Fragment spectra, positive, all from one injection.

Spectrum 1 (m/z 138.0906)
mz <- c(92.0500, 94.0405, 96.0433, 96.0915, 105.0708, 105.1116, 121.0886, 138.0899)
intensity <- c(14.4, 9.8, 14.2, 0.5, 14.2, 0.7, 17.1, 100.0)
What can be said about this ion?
C8H12NO+; most likely C8H11NO as [M+H]+. No structure assigned. Estimated probability 0.91.
Ranked candidates: 1-hydroxy-2-prop-2-enyl-4H-pyridine, C=CCC1=CCC=CN1O as [M+H]+ 12%; 2-ethyl-1-hydroxy-6-methylpyridin-1-ium, CCc1cccc(C)[n+]1O as [M]+ 4%; 1-hydroxy-4-propylpyridin-1-ium, CCCc1cc[n+](O)cc1 as [M]+ 4%; not listed 80%

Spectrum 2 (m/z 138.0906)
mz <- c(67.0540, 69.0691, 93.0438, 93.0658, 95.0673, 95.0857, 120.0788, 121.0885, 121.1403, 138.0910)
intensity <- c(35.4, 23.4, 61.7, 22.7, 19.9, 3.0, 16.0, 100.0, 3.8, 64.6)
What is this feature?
C8H12NO+; most likely C8H11NO as [M+H]+. No structure assigned. Estimated probability 0.93.
Ranked candidates for C8H11NO [M+H]+: CC1=CCC(C=NO)=CC1 20%; C=CC1=C(C=NO)CCC1 3%; 6-methyl-7-nitrosohepta-1,2,3-triene, C=C=C=CCC(C)CN=O 3%; not listed 74%

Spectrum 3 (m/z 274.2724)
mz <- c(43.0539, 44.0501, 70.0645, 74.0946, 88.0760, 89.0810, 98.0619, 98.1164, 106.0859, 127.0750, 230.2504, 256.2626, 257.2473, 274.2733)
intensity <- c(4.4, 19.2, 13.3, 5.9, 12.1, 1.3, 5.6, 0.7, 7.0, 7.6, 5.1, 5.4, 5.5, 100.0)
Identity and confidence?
Composition C16H36NO2+; not identified further. Class: Fatty Acyls. Estimated probability 1.00.

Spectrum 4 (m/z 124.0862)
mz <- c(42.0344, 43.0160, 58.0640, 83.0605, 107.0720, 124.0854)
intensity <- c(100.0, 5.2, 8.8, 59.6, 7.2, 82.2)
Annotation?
Composition C6H10N3+; not identified further. Class: Organonitrogen compounds. Estimated probability 1.00.

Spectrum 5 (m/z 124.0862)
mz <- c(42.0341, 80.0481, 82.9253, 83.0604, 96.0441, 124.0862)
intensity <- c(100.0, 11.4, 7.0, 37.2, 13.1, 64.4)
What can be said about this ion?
Composition C6H10N3+; not identified further. Estimated probability 0.98.

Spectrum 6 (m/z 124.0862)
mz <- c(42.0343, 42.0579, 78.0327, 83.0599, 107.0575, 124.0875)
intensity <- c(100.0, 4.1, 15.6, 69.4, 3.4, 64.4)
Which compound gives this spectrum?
Composition C6H10N3+; not identified further. Estimated probability 1.00.

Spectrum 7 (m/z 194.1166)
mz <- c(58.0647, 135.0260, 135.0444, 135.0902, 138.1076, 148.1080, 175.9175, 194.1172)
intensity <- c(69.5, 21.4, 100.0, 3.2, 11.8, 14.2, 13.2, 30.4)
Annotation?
C11H16NO2+; most likely C11H15NO2 as [M+H]+. No structure assigned. Estimated probability 0.95.
Ranked candidates for C11H15NO2 [M+H]+: 1,3-Benzodioxolylbutanamine, CCC(N)Cc1ccc2c(c1)OCO2 14%; 3-[[ethyl(methyl)amino]methyl]benzoic acid, CCN(C)Cc1cccc(C(=O)O)c1 4%; not listed 82%

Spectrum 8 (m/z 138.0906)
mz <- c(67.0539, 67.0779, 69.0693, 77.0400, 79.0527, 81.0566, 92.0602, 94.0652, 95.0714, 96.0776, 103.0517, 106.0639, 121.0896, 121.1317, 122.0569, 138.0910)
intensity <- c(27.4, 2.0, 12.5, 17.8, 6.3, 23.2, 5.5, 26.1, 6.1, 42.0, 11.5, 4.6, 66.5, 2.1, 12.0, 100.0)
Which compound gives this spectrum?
Composition C8H12NO+; not identified further. Estimated probability 1.00.
Ranked candidates: 1-hydroxy-2,3,4-trimethylpyridin-1-ium, Cc1cc[n+](O)c(C)c1C as [M]+ 14%; 1-hydroxy-2,3,6-trimethylpyridin-1-ium, Cc1ccc(C)[n+](O)c1C as [M]+ 11%; 1-hydroxy-2,4,6-trimethylpyridin-1-ium, Cc1cc(C)[n+](O)c(C)c1 as [M]+ 10%; 1-hydroxy-3,4,5-trimethylpyridin-1-ium, Cc1c[n+](O)cc(C)c1C as [M]+ 9%; 2,4,5-trimethyl-1-oxidopyridin-1-ium, Cc1cc(C)[n+]([O-])cc1C as [M+H]+ 4%; not listed 52%

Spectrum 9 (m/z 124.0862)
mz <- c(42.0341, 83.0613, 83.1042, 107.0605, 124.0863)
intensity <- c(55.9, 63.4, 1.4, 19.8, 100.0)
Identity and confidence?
Composition C6H10N3+; not identified further. Estimated probability 1.00.

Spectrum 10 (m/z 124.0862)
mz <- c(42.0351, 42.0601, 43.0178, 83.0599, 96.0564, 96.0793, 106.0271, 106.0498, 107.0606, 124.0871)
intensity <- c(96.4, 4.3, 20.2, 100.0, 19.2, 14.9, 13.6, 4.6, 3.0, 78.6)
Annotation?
Composition C6H10N3+; not identified further. Estimated probability 1.00.

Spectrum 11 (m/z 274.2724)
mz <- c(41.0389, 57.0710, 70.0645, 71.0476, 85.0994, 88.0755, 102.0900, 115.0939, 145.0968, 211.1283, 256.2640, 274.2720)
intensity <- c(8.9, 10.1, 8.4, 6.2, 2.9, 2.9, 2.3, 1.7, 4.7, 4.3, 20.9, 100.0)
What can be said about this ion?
Composition C16H36NO2+; not identified further. Estimated probability 1.00.
Ranked candidates: Palmitic acid, CCCCCCCCCCCCCCCC(=O)O as [M+NH4]+ 30%; Lauryldiethanolamine, CCCCCCCCCCCCN(CCO)CCO as [M+H]+ 3%; not listed 67%

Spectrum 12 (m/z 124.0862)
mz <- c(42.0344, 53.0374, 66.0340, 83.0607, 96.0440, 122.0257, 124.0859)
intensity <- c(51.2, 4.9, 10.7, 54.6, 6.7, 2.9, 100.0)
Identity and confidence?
Composition C6H10N3+; not identified further. Estimated probability 0.98.

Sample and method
Organism or sample type: Homo sapiens
Instrument: 6545 Q-TOF LC/MS
Study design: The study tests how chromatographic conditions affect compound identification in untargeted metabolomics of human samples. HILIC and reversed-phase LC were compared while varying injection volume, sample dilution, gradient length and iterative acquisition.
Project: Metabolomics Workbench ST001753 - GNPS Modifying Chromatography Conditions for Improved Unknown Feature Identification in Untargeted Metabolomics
